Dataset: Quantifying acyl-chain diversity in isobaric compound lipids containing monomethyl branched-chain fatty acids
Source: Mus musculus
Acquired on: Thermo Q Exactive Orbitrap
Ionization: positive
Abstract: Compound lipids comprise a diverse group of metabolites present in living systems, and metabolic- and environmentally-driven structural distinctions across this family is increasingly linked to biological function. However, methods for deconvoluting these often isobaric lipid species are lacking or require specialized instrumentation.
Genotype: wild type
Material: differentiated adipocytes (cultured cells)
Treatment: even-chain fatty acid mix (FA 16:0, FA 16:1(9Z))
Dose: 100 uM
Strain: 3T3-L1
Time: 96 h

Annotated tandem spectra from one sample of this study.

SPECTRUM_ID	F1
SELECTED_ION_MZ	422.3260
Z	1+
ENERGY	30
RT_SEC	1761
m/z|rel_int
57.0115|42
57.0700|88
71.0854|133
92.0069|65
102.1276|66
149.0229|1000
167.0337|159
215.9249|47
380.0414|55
Likely formula C25H40O4 ([M+NH4]+, ion C25H44NO4+).
Annotated peaks: 167.0337: C8H7O4+; 149.0229: C8H5O3+; 71.0854: C5H11+; 57.0700: C4H9+

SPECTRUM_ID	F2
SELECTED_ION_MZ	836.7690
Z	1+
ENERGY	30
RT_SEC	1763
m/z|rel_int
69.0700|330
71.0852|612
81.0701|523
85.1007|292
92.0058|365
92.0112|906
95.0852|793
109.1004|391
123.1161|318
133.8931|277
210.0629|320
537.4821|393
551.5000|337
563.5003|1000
[M+NH4]+ of TG 49:1, C52H98O6 (rule-based lipid annotation). Only the total of carbons and double bonds is known.
Annotated peaks: 563.5003: C36H67O4+; 551.5000: C35H67O4+; 123.1161: C9H15+; 109.1004: C8H13+; 95.0852: C7H11+; 85.1007: C6H13+; 81.0701: C6H9+; 71.0852: C5H11+; 69.0700: C5H9+

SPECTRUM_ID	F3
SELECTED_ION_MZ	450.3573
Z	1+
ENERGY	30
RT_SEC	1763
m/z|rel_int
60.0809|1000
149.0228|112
Ion formula C27H48NO4+; adduct and structure open.
Annotated peaks: 149.0228: C8H5O3+; 60.0809: C3H10N+

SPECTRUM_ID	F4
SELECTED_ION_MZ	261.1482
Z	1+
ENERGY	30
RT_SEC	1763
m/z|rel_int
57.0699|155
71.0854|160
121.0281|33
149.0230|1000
Ion formula C16H21O3+; adduct and structure open.
Annotated peaks: 149.0230: C8H5O3+; 71.0854: C5H11+; 57.0699: C4H9+

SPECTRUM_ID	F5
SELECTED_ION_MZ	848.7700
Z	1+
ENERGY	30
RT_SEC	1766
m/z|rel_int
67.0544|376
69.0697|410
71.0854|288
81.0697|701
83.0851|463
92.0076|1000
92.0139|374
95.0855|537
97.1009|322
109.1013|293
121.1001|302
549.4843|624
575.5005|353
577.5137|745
Lipid: TG 50:2 (C53H98O6, [M+NH4]+).
Annotated peaks: 575.5005: C37H67O4+; 121.1001: C9H13+; 109.1013: C8H13+; 97.1009: C7H13+; 95.0855: C7H11+; 83.0851: C6H11+; 81.0697: C6H9+; 71.0854: C5H11+; 69.0697: C5H9+; 67.0544: C5H7+

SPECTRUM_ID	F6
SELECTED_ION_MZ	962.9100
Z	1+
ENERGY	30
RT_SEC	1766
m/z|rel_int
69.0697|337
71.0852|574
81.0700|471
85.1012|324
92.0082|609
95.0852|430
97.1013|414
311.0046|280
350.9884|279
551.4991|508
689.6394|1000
triacylglycerol; TG 58:1; C61H116O6; [M+NH4]+. Only the total of carbons and double bonds is known.
Annotated peaks: 97.1013: C7H13+; 95.0852: C7H11+; 85.1012: C6H13+; 81.0700: C6H9+; 71.0852: C5H11+; 69.0697: C5H9+

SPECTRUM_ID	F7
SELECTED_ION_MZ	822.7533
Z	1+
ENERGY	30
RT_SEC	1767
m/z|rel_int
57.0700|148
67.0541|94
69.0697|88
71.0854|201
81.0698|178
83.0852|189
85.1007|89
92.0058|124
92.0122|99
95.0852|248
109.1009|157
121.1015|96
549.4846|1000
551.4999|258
Level 3: TG 48:1 | C51H96O6 | [M+NH4]+. Only the total of carbons and double bonds is known.
Annotated peaks: 549.4846: C35H65O4+; 121.1015: C9H13+; 109.1009: C8H13+; 95.0852: C7H11+; 85.1007: C6H13+; 83.0852: C6H11+; 81.0698: C6H9+; 71.0854: C5H11+; 69.0697: C5H9+; 67.0541: C5H7+; 57.0700: C4H9+

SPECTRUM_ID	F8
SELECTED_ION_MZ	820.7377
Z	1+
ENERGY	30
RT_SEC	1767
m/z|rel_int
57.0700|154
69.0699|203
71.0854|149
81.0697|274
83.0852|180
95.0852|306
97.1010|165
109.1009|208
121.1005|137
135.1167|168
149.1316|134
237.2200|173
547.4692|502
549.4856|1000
triacylglycerol; TG 48:2; C51H94O6; [M+NH4]+.
Annotated peaks: 549.4856: C35H65O4+; 547.4692: C35H63O4+; 237.2200: C16H29O+; 149.1316: C11H17+; 135.1167: C10H15+; 121.1005: C9H13+; 109.1009: C8H13+; 97.1010: C7H13+; 95.0852: C7H11+; 83.0852: C6H11+; 81.0697: C6H9+; 71.0854: C5H11+; 69.0699: C5H9+; 57.0700: C4H9+

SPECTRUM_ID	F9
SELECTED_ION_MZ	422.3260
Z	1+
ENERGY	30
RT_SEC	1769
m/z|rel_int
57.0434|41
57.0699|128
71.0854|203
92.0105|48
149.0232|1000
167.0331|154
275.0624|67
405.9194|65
Likely formula C25H40O4 ([M+NH4]+, ion C25H44NO4+).
Annotated peaks: 167.0331: C8H7O4+; 149.0232: C8H5O3+; 71.0854: C5H11+; 57.0699: C4H9+

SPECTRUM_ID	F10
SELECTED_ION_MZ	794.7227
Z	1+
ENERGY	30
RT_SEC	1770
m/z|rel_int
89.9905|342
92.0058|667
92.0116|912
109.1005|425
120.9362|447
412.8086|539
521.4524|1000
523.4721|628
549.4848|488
Level 3: TG 46:1 | C49H92O6 | [M+NH4]+. Only the total of carbons and double bonds is known.
Annotated peaks: 549.4848: C35H65O4+; 523.4721: C33H63O4+; 109.1005: C8H13+

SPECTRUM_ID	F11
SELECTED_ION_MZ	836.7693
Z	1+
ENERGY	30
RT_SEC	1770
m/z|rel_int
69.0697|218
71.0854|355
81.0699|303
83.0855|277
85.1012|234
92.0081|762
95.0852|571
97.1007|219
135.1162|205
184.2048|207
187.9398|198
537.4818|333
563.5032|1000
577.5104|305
Ion formula C52H102NO6+; adduct and structure open.
Annotated peaks: 563.5032: C36H67O4+; 184.2048: C12H26N+; 135.1162: C10H15+; 97.1007: C7H13+; 95.0852: C7H11+; 85.1012: C6H13+; 83.0855: C6H11+; 81.0699: C6H9+; 71.0854: C5H11+; 69.0697: C5H9+

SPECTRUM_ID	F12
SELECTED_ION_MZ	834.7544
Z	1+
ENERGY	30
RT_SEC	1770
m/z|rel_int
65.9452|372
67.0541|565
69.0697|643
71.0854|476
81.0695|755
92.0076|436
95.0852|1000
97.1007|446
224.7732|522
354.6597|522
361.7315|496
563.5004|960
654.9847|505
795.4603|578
Ion formula probably C52H100NO6+.
Annotated peaks: 563.5004: C36H67O4+; 97.1007: C7H13+; 95.0852: C7H11+; 81.0695: C6H9+; 71.0854: C5H11+; 69.0697: C5H9+; 67.0541: C5H7+

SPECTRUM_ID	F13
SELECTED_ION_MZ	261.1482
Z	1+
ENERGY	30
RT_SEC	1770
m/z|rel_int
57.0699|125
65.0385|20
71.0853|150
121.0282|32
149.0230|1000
Ion formula C16H21O3+; adduct and structure open.
Annotated peaks: 149.0230: C8H5O3+; 71.0853: C5H11+; 57.0699: C4H9+

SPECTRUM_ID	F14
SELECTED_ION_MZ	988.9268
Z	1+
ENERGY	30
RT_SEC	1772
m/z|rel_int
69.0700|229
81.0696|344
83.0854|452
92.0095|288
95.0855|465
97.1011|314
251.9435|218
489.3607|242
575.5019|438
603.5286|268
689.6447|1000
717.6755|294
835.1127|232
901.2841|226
triacylglycerol; TG 60:2; C63H118O6; [M+NH4]+. Sum composition; the individual chains are not resolved.
Annotated peaks: 717.6755: C47H89O4+; 689.6447: C45H85O4+; 575.5019: C37H67O4+; 97.1011: C7H13+; 95.0855: C7H11+; 83.0854: C6H11+; 81.0696: C6H9+; 69.0700: C5H9+

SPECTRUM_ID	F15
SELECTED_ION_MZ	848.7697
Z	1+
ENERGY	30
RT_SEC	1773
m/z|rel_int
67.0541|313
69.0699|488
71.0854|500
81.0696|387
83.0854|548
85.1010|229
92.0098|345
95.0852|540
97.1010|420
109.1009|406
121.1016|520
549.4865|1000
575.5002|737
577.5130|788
Likely formula C53H98O6 ([M+NH4]+, ion C53H102NO6+).
Annotated peaks: 575.5002: C37H67O4+; 549.4865: C35H65O4+; 121.1016: C9H13+; 109.1009: C8H13+; 97.1010: C7H13+; 95.0852: C7H11+; 85.1010: C6H13+; 83.0854: C6H11+; 81.0696: C6H9+; 71.0854: C5H11+; 69.0699: C5H9+; 67.0541: C5H7+

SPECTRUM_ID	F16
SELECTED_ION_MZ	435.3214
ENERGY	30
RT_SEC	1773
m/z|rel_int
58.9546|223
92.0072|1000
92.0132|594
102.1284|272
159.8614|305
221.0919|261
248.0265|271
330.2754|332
Unknown.

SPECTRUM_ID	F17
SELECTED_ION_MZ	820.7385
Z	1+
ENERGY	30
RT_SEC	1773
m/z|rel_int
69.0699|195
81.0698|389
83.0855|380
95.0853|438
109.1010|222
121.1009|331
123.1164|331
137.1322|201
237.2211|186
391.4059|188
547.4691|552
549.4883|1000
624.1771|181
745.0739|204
triacylglycerol; TG 48:2; C51H94O6; [M+NH4]+. Sum composition; the individual chains are not resolved.
Annotated peaks: 547.4691: C35H63O4+; 237.2211: C16H29O+; 137.1322: C10H17+; 123.1164: C9H15+; 121.1009: C9H13+; 109.1010: C8H13+; 95.0853: C7H11+; 83.0855: C6H11+; 81.0698: C6H9+; 69.0699: C5H9+

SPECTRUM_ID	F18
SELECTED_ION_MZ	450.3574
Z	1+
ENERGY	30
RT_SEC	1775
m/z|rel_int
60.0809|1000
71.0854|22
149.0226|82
Ion formula probably C27H48NO4+.
Annotated peaks: 149.0226: C8H5O3+; 60.0809: C3H10N+

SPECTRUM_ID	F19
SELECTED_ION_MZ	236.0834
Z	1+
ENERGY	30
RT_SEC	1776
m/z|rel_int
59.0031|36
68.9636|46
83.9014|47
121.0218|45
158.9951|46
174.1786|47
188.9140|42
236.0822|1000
No confident match or formula.

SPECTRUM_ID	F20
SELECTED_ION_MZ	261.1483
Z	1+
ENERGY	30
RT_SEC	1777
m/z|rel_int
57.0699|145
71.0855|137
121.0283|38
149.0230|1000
Ion formula C16H21O3+; adduct and structure open.
Annotated peaks: 149.0230: C8H5O3+; 71.0855: C5H11+; 57.0699: C4H9+

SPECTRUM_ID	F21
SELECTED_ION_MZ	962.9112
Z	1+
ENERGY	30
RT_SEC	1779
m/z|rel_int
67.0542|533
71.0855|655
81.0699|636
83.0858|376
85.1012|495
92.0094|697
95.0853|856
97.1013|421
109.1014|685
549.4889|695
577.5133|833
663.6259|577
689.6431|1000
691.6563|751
triacylglycerol; TG 58:1; C61H116O6; [M+NH4]+. Only the total of carbons and double bonds is known.
Annotated peaks: 691.6563: C45H87O4+; 689.6431: C45H85O4+; 663.6259: C43H83O4+; 109.1014: C8H13+; 97.1013: C7H13+; 95.0853: C7H11+; 85.1012: C6H13+; 83.0858: C6H11+; 81.0699: C6H9+; 71.0855: C5H11+; 67.0542: C5H7+

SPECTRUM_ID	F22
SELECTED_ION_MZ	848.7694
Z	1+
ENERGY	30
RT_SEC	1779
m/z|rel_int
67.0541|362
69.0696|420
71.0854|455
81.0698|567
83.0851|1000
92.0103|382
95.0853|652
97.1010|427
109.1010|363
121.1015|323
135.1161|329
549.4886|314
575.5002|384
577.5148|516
triacylglycerol; TG 50:2; C53H98O6; [M+NH4]+. Only the total of carbons and double bonds is known.
Annotated peaks: 575.5002: C37H67O4+; 135.1161: C10H15+; 121.1015: C9H13+; 109.1010: C8H13+; 97.1010: C7H13+; 95.0853: C7H11+; 83.0851: C6H11+; 81.0698: C6H9+; 71.0854: C5H11+; 69.0696: C5H9+; 67.0541: C5H7+

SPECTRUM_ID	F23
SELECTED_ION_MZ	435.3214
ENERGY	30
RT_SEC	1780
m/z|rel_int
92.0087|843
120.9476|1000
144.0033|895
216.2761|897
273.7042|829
No confident match or formula.

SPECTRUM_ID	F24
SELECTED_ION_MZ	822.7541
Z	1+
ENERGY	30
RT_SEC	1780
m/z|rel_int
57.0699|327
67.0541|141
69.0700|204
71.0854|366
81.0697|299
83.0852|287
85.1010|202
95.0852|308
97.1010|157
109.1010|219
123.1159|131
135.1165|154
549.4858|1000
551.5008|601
[M+NH4]+ of TG 48:1, C51H96O6 (rule-based lipid annotation).
Annotated peaks: 551.5008: C35H67O4+; 549.4858: C35H65O4+; 135.1165: C10H15+; 123.1159: C9H15+; 109.1010: C8H13+; 97.1010: C7H13+; 95.0852: C7H11+; 85.1010: C6H13+; 83.0852: C6H11+; 81.0697: C6H9+; 71.0854: C5H11+; 69.0700: C5H9+; 67.0541: C5H7+; 57.0699: C4H9+

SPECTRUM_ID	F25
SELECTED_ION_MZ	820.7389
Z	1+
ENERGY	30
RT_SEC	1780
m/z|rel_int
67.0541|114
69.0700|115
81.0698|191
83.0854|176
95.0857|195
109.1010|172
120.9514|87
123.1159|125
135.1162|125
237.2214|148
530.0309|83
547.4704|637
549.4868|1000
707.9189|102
[M+NH4]+ of TG 48:2, C51H94O6 (rule-based lipid annotation).
Annotated peaks: 549.4868: C35H65O4+; 547.4704: C35H63O4+; 237.2214: C16H29O+; 135.1162: C10H15+; 123.1159: C9H15+; 109.1010: C8H13+; 95.0857: C7H11+; 83.0854: C6H11+; 81.0698: C6H9+; 69.0700: C5H9+; 67.0541: C5H7+

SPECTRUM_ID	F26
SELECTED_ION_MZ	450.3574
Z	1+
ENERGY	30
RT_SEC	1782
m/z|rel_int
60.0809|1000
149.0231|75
Ion formula probably C27H48NO4+.
Annotated peaks: 149.0231: C8H5O3+; 60.0809: C3H10N+

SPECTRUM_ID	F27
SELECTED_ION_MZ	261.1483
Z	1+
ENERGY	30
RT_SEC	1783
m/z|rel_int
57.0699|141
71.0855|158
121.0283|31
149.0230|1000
Ion formula C16H21O3+; adduct and structure open.
Annotated peaks: 149.0230: C8H5O3+; 71.0855: C5H11+; 57.0699: C4H9+

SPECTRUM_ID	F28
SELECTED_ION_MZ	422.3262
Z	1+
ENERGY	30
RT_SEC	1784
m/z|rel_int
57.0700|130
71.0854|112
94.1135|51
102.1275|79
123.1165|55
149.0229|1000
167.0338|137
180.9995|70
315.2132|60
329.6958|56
Likely formula C25H40O4 ([M+NH4]+, ion C25H44NO4+).
Annotated peaks: 167.0338: C8H7O4+; 149.0229: C8H5O3+; 123.1165: C9H15+; 71.0854: C5H11+; 57.0700: C4H9+

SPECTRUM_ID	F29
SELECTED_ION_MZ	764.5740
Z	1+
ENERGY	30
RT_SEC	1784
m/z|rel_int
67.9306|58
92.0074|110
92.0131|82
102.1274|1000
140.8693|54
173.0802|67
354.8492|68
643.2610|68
Unknown.

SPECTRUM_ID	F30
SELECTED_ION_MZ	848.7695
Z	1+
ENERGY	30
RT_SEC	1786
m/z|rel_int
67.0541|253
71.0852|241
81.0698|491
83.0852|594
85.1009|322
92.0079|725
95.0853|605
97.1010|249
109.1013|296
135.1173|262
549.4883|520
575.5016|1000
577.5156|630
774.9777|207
Level 3: TG 50:2 | C53H98O6 | [M+NH4]+. Only the total of carbons and double bonds is known.
Annotated peaks: 577.5156: C37H69O4+; 575.5016: C37H67O4+; 135.1173: C10H15+; 109.1013: C8H13+; 97.1010: C7H13+; 95.0853: C7H11+; 85.1009: C6H13+; 83.0852: C6H11+; 81.0698: C6H9+; 71.0852: C5H11+; 67.0541: C5H7+

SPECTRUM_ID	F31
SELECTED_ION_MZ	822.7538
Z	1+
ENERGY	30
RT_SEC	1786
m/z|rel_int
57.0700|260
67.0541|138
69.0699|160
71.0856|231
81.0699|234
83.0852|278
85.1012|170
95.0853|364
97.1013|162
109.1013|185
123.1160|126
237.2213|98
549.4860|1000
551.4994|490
[M+NH4]+ of TG 48:1, C51H96O6 (rule-based lipid annotation). Sum composition; the individual chains are not resolved.
Annotated peaks: 549.4860: C35H65O4+; 237.2213: C16H29O+; 123.1160: C9H15+; 109.1013: C8H13+; 97.1013: C7H13+; 95.0853: C7H11+; 85.1012: C6H13+; 83.0852: C6H11+; 81.0699: C6H9+; 71.0856: C5H11+; 69.0699: C5H9+; 67.0541: C5H7+; 57.0700: C4H9+

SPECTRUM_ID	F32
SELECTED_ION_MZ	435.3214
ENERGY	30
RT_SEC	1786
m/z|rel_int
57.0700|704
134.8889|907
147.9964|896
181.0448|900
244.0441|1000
No confident match or formula.

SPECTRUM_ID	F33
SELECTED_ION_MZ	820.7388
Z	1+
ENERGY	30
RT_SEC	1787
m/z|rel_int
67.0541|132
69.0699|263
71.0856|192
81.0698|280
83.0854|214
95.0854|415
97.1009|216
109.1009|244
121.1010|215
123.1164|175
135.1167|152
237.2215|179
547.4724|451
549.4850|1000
triacylglycerol; TG 48:2; C51H94O6; [M+NH4]+.
Annotated peaks: 549.4850: C35H65O4+; 547.4724: C35H63O4+; 237.2215: C16H29O+; 135.1167: C10H15+; 123.1164: C9H15+; 121.1010: C9H13+; 109.1009: C8H13+; 97.1009: C7H13+; 95.0854: C7H11+; 83.0854: C6H11+; 81.0698: C6H9+; 71.0856: C5H11+; 69.0699: C5H9+; 67.0541: C5H7+
